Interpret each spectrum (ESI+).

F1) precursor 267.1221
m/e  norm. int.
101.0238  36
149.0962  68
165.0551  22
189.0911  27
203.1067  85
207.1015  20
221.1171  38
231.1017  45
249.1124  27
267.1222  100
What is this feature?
Ion formula probably C14H19O5+. Confidence 0.79. Retention time: 194 s.

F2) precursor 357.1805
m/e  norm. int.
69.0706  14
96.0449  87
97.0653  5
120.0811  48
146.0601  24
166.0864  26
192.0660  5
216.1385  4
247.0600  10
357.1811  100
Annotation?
Ion C20H25N2O4+, likely [M+H]+ of C20H24N2O4; structure open. Class: Carboxylic acids and derivatives. Confidence 0.86. Retention time: 194 s.

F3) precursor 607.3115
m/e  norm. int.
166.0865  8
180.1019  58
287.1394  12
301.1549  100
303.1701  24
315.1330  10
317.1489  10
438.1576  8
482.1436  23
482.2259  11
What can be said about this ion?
Ion C33H43N4O7+, likely [M+H]+ of C33H42N4O7; structure open. Class: Tetrapyrroles and derivatives. Confidence 0.92. Retention time: 210 s.

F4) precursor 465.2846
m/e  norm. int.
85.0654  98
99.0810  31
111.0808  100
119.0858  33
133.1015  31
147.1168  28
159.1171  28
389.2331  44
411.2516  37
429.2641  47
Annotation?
Fragments: 111.0808 C7H11O+, 85.0654 C5H9O+. Ion formula C26H41O7+; adduct and structure open. Confidence 0.99. Retention time: 211 s.

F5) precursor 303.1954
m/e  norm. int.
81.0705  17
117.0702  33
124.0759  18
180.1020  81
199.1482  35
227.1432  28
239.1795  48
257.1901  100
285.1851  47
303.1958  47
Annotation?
Ion formula C19H27O3+; adduct and structure open. Confidence 1.00. Retention time: 211 s.

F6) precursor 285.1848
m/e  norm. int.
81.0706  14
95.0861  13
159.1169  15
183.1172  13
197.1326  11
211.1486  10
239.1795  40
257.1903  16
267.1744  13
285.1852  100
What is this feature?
Ion formula C19H25O2+; adduct and structure open. Confidence 1.00. Retention time: 212 s.

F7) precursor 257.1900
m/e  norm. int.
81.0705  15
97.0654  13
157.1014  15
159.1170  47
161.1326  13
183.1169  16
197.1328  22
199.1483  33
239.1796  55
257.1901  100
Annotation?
Level 3: related to the [M+H-H2O]+ ion of Dehydroepiandrosterone, CC12CCC3C(CC=C4CC(O)CCC43C)C1CCC2=O, with -CH2 (-14.0157 Da). That gives C18H25O+. The scaffold is a hypothesis. Possibly an in-source product of F5. Retention time: 212 s.

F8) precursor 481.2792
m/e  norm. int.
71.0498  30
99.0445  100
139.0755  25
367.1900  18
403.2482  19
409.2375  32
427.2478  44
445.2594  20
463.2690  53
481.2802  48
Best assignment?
Assigned ions: 463.2690 C26H39O7+, 427.2478 C26H35O5+, 409.2375 C26H33O4+, 139.0755 C8H11O2+, 99.0445 C5H7O2+, 71.0498 C4H7O+. Ion C26H41O8+, likely [M+H]+ of C26H40O8; structure open. Confidence 0.78. Retention time: 214 s.

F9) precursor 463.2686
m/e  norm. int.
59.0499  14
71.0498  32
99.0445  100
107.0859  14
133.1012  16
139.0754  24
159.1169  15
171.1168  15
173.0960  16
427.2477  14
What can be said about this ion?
Ion formula C26H39O7+; adduct and structure open. Confidence 1.00. Retention time: 214 s.

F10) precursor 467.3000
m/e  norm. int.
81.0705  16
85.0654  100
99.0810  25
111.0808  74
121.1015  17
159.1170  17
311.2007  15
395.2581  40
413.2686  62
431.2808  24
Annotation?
Main product ions: 413.2686 C26H37O4+, 395.2581 C26H35O3+, 111.0808 C7H11O+, 85.0654 C5H9O+. Ion formula C26H43O7+; adduct and structure open. Confidence 0.96. Retention time: 215 s.

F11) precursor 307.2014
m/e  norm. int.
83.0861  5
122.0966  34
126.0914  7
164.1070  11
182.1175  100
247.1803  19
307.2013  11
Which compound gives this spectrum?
Ion formula probably C17H27N2O3+. Confidence 0.51. Retention time: 217 s.

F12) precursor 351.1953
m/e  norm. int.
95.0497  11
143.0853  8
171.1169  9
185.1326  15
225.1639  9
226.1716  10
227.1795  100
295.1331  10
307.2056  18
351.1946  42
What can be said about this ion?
Ion formula C23H27O3+; adduct and structure open. This ion alone may not settle the call. Confidence 0.97. Retention time: 218 s.

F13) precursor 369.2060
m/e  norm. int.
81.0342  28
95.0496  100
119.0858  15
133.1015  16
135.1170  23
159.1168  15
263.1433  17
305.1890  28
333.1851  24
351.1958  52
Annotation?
Ion formula C23H29O4+; adduct and structure open. Confidence 0.99. Retention time: 218 s.

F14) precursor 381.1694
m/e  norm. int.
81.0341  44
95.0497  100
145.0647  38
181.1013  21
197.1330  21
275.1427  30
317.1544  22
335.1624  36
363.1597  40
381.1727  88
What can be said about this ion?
Fragment formulas: 363.1597 C23H23O4+, 317.1544 C22H21O2+, 275.1427 C20H19O+, 145.0647 C10H9O+, 95.0497 C6H7O+, 81.0341 C5H5O+. Ion formula C23H25O5+; adduct and structure open. Confidence 1.00. Retention time: 218 s.

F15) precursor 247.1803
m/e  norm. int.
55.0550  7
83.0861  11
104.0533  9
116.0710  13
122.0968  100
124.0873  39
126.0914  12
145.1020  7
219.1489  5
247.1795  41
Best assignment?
Main product ions: 219.1489 C13H19N2O+, 145.1020 C11H13+, 122.0968 C8H12N+, 83.0861 C6H11+, 55.0550 C4H7+. Ion formula C15H23N2O+; adduct and structure open. Confidence 0.98. Retention time: 219 s.

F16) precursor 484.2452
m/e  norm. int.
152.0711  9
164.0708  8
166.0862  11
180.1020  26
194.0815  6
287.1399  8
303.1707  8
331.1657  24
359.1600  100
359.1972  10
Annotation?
Ion C26H34N3O6+, likely [M+H]+ of C26H33N3O6; structure open. Class: Tetrapyrroles and derivatives. Confidence 0.91. Retention time: 219 s.

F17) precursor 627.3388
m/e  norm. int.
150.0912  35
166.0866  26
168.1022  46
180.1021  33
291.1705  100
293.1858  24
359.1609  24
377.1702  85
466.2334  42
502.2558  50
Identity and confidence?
Main product ions: 502.2558 C26H36N3O7+, 377.1702 C19H25N2O6+, 291.1705 C16H23N2O3+, 168.1022 C9H14NO2+. Ion C33H47N4O8+, likely [M+H]+ of C33H46N4O8; structure open. Class: Tetrapyrroles and derivatives. Confidence 0.95. Retention time: 219 s.

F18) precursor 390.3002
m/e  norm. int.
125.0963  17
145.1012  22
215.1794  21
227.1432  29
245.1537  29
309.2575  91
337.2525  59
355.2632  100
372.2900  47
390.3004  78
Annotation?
Ion formula C24H40NO3+; adduct and structure open. Class: Steroids and steroid derivatives. Confidence 0.98. Retention time: 221 s.

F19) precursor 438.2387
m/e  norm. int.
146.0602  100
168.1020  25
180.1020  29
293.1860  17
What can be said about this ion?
Ion formula C25H32N3O4+; adduct and structure open. Confidence 0.94. Retention time: 225 s.

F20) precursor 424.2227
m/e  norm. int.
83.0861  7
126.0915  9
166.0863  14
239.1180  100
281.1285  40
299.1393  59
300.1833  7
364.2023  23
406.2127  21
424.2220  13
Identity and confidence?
Ion C24H30N3O4+, likely [M+H]+ of C24H29N3O4; structure open. Confidence 0.82. Retention time: 225 s.

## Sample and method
Source: Homo sapiens
Acquired on: Q Exactive
Study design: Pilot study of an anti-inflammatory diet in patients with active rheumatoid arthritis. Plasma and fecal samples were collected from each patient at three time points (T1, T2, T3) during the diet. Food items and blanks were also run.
This injection: method: C18 reverse phase, ESI positive, Q Exactive; extract: methanol-water (1:1); treatment: anti-inflammatory diet; material: feces; time: visit T1; clinical group: rheumatoid arthritis
Data set: Pilot Anti-inflammatory Diet in Rheumatoid Arthritis Patients with Active Disease
Tags: rheumatoid arthritis, diet
MassIVE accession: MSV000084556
